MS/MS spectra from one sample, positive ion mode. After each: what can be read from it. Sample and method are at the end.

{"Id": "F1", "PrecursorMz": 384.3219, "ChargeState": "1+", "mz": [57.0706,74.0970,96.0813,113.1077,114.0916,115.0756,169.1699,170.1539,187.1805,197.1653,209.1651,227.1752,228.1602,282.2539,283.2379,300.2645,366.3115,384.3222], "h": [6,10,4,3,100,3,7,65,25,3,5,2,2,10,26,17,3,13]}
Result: Peaks explained: 187.1805 C10H23N2O+, 170.1539 C10H20NO+, 114.0916 C6H12NO+. C21H42N3O3+; most likely C21H41N3O3 as [M+H]+. No structure assigned. Likely class: Fatty Acyls. Elutes at 6.3 min.

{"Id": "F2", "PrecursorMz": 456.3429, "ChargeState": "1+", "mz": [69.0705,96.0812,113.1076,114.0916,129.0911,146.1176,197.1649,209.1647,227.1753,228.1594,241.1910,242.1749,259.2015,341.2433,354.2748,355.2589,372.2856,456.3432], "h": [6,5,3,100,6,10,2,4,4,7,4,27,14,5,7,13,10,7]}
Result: Fragments: 259.2015 C13H27N2O3+, 228.1594 C12H22NO3+, 146.1176 C7H16NO2+, 114.0916 C6H12NO+. C24H46N3O5+; most likely C24H45N3O5 as [M+H]+. No structure assigned. Likely class: Fatty Acyls. Elutes at 6.3 min.

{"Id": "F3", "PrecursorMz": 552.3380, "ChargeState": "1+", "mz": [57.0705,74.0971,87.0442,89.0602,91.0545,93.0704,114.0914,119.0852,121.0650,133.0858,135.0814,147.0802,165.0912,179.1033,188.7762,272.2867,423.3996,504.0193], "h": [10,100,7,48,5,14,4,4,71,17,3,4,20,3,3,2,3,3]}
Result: The ion is C26H50NO11+. Likely class: Phenol ethers. Elutes at 6.4 min.

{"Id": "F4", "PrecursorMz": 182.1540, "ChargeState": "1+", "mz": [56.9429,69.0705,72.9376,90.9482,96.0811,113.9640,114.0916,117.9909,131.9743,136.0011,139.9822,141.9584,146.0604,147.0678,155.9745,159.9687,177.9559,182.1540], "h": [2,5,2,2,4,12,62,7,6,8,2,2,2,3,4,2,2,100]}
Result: The ion is C11H20NO+. Elutes at 6.4 min.
Candidates, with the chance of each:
N-cyclopentylcyclopentanecarboxamide, O=C(NC1CCCC1)C1CCCC1 as [M+H]+ 12%
1-cyclopentylazepan-2-one, O=C1CCCCCN1C1CCCC1 as [M+H]+ 8%
6-(cyclopentylamino)hexanoic acid, O=C(O)CCCCCNC1CCCC1 as [M+H-H2O]+ 3%
something else 77%

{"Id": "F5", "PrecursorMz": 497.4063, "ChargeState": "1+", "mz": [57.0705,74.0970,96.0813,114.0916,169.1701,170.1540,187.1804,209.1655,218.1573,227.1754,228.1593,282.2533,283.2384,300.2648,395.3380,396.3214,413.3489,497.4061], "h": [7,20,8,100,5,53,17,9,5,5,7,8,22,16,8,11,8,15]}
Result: Assigned ions: 300.2648 C16H34N3O2+, 283.2384 C16H31N2O2+, 187.1804 C10H23N2O+, 170.1540 C10H20NO+, 114.0916 C6H12NO+, 74.0970 C4H12N+. C27H53N4O4+; most likely C27H52N4O4 as [M+H]+. No structure assigned. Likely class: Fatty Acyls. Elutes at 6.4 min.

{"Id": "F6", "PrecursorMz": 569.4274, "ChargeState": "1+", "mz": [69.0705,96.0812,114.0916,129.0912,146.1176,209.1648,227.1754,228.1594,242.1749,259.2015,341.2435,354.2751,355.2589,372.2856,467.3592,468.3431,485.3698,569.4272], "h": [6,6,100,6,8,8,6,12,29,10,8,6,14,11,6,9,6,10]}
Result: C30H57N4O6+; most likely C30H56N4O6 as [M+H]+. No structure assigned. Elutes at 6.4 min.
Candidates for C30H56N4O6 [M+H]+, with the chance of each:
CCCCC(=O)NCCCCCC(=O)NCCCCCC(=O)NCCCCCC(=O)NCCCCCC(=O)OC (in silico) 14%
something else 86%

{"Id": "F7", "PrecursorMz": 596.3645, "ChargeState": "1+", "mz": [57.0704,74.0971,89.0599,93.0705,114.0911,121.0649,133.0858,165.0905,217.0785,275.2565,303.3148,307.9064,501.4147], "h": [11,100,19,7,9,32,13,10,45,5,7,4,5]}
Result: The ion is C28H54NO12+. Elutes at 6.5 min.

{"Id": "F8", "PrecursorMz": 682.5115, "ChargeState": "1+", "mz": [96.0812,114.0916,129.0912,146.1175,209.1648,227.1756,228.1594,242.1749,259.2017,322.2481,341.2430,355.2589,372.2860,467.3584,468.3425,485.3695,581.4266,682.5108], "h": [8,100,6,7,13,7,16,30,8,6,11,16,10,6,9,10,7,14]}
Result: Assigned ions: 372.2860 C19H38N3O4+, 228.1594 C12H22NO3+, 209.1648 C12H21N2O+, 114.0916 C6H12NO+. C36H68N5O7+; most likely C36H67N5O7 as [M+H]+. No structure assigned. Likely class: Fatty Acyls. Elutes at 6.5 min.

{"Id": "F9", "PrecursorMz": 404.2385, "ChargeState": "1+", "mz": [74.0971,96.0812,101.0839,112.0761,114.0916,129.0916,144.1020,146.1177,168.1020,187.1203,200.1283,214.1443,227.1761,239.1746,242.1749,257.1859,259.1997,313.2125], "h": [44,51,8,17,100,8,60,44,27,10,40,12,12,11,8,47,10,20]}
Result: C18H34N3O7+; most likely C18H33N3O7 as [M+H]+. No structure assigned. Elutes at 6.5 min.

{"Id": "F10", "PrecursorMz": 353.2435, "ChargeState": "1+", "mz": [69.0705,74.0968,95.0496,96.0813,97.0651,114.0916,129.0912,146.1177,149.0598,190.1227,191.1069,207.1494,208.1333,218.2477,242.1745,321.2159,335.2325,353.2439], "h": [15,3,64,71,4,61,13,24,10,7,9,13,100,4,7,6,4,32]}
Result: The ion is C19H33N2O4+. Likely class: Fatty Acyls. Elutes at 6.6 min.

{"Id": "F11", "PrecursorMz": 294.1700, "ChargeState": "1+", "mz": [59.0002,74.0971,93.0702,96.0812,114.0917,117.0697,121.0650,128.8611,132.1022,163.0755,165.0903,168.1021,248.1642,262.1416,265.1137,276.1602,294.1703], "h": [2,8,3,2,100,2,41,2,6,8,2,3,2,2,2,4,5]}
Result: The ion is C16H24NO4+. Elutes at 6.6 min.

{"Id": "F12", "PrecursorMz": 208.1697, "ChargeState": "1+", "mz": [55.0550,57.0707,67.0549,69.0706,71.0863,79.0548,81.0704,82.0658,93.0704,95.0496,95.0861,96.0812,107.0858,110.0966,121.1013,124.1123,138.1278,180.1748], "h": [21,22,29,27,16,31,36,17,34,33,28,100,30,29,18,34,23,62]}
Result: Assigned ions: 180.1748 C12H22N+, 96.0812 C6H10N+, 81.0704 C6H9+. The ion is C13H22NO+. Elutes at 6.8 min.

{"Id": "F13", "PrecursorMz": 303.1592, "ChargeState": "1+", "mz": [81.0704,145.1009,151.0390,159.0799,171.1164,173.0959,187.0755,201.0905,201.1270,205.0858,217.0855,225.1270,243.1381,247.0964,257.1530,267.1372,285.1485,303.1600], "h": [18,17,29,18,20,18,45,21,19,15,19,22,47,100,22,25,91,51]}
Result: The ion is C18H23O4+. Elutes at 6.8 min.

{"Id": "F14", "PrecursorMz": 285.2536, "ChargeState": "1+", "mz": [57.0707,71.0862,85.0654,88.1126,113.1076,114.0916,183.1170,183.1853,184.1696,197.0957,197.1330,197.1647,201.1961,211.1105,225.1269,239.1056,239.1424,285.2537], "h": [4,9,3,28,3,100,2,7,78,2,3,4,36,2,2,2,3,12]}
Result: C16H33N2O2+; most likely C16H32N2O2 as [M+H]+. No structure assigned. Likely class: Fatty Acyls. Elutes at 7.0 min.
Candidates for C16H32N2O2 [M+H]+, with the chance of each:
CCCCCNC(=O)CCCCCNC(=O)CCCC (in silico) 10%
something else 90%

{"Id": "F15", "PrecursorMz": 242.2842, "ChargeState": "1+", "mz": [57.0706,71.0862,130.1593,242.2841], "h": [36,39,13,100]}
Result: Assigned ions: 130.1593 C8H20N+, 71.0862 C5H11+, 57.0706 C4H9+. The ion is C16H36N+. Likely class: Organonitrogen compounds. Elutes at 7.4 min.

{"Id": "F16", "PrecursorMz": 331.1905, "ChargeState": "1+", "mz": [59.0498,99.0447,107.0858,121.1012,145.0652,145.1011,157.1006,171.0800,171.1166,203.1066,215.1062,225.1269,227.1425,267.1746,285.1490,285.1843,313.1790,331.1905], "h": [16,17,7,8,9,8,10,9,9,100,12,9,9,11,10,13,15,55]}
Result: The ion is C20H27O4+. Elutes at 7.4 min.

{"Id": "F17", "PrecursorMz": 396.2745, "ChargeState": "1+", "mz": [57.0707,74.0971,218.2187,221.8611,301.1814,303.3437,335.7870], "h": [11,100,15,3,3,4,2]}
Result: The ion is C22H38NO5+. Elutes at 7.6 min.

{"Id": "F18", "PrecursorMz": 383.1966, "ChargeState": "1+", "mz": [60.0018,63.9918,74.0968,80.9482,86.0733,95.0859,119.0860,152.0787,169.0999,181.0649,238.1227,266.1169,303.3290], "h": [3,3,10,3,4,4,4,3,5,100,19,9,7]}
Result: C22H27N2O4+; most likely C22H26N2O4 as [M+H]+. No structure assigned. Elutes at 7.8 min.

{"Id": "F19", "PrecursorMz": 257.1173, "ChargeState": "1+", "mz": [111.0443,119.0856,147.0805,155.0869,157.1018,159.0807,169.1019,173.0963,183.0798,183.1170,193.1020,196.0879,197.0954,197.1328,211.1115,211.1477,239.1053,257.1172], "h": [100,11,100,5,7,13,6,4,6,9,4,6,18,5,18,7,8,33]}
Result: Fragment formulas: 211.1115 C15H15O+, 159.0807 C11H11O+, 147.0805 C10H11O+, 111.0443 C6H7O2+. The ion is C16H17O3+. Elutes at 7.9 min.

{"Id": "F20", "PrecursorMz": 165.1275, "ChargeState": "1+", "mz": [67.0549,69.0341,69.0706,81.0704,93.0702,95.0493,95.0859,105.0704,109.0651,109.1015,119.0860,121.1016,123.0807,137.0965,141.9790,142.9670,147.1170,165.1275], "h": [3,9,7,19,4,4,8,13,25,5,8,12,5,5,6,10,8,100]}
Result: Main product ions: 121.1016 C9H13+, 119.0860 C9H11+, 109.0651 C7H9O+, 105.0704 C8H9+, 81.0704 C6H9+, 69.0341 C4H5O+. The ion is C11H17O+. Elutes at 8.0 min.

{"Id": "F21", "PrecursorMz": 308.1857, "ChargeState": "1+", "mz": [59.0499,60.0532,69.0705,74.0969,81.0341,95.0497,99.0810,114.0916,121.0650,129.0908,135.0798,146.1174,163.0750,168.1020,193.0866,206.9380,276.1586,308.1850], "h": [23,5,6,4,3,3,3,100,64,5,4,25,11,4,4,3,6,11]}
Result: C17H26NO4+; most likely C17H25NO4 as [M+H]+. No structure assigned. Elutes at 8.2 min.
Candidates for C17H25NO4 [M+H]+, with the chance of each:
COC(=O)CCCCCNC(=O)CCc1ccc(OC)cc1 (in silico) 13%
something else 87%

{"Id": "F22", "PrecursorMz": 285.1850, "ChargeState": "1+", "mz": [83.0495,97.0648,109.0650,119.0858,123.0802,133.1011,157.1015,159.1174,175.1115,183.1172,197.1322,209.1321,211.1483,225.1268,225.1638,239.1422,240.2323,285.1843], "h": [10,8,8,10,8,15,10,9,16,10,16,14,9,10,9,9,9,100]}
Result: Main product ions: 197.1322 C15H17+, 175.1115 C12H15O+. The ion is C19H25O2+. Elutes at 8.4 min.
Candidates, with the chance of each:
Androsta-4,6-diene-3,17-dione, CC12CCC3C(C=CC4=CC(=O)CCC43C)C1CCC2=O as [M+H]+ 25%
6beta-hydroxyandrost-4-ene-3,17-dione, CC12CCC3C(CC(O)C4=CC(=O)CCC43C)C1CCC2=O as [M+H-H2O]+ 4%
CC12CCC3C4(C)CCC(=O)C=C4CCC3(O)C1CCC2=O as [M+H-H2O]+ 3%
something else 68%

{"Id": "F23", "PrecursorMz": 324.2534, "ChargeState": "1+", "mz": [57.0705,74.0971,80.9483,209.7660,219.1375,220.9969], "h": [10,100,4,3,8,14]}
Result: The ion is C19H34NO3+. Elutes at 9.0 min.

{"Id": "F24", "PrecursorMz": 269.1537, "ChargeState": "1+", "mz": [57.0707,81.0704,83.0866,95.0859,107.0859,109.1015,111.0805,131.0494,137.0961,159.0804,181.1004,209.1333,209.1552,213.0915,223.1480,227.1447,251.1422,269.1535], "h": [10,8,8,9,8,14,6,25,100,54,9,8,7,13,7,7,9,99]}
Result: The ion is C18H21O2+. Elutes at 9.1 min.

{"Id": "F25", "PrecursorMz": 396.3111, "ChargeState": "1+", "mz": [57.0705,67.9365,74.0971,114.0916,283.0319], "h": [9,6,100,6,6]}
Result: The ion is C23H42NO4+. Elutes at 9.2 min.

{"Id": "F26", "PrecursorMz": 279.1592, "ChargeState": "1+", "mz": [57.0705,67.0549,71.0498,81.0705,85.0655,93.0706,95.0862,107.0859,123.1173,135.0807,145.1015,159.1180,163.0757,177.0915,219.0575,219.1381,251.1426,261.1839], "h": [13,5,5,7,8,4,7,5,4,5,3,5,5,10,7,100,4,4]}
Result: The ion is C16H23O4+. Elutes at 9.3 min.

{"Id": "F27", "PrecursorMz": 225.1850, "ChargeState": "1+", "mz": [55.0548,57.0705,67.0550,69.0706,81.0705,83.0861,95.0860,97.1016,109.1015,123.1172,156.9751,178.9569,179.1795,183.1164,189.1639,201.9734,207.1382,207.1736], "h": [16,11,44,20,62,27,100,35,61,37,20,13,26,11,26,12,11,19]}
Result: Assigned ions: 95.0860 C7H11+, 81.0705 C6H9+. The ion is C14H25O2+. Elutes at 9.6 min.

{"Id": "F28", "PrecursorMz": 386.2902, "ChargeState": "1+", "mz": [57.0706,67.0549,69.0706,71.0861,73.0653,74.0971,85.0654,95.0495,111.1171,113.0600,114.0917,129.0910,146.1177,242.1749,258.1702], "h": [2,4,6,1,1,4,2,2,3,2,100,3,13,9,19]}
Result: C21H40NO5+; most likely C21H39NO5 as [M+H]+. No structure assigned. Likely class: Fatty Acyls. Elutes at 9.6 min.

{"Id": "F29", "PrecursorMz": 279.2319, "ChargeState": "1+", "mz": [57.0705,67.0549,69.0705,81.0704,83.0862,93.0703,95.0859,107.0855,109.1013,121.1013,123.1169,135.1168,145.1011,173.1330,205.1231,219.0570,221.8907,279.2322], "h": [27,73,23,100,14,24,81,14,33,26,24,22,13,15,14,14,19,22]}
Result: Fragment formulas: 109.1013 C8H13+, 95.0859 C7H11+, 81.0704 C6H9+, 67.0549 C5H7+. The ion is C18H31O2+. Likely class: Fatty Acyls. Elutes at 9.7 min.

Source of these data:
Source given for the study: environmental samples
Acquired on: Q Exactive
Method: LC-MS/MS positive mode, Q Exactive
Setting: shipboard incubation experiment
Material: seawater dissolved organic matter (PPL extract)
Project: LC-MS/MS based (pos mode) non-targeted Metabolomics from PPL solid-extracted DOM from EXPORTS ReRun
Keywords: dom, EXPORTS, Marine Metabolomics
